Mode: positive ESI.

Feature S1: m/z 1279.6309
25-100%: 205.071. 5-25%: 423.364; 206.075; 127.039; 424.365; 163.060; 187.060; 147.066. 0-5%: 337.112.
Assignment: Composition C61H99O28+; not identified further. tR 5.1 min.
Assigned peaks: 423.364 C30H47O+; 205.071 C8H13O6+; 187.060 C8H11O5+; 163.060 C6H11O5+; 147.066 C6H11O4+; 127.039 C6H7O3+

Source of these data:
Source given for the study: food metagenome
Acquired on: maXis
Study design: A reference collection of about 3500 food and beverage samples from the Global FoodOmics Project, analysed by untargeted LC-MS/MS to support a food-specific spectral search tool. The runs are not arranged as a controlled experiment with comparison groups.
Material: food and beverage
Method: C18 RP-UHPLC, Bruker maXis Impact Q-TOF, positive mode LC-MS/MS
Extract: ethanol
Data set: Global Foodomics dataset 3500
Keywords: food
Accession: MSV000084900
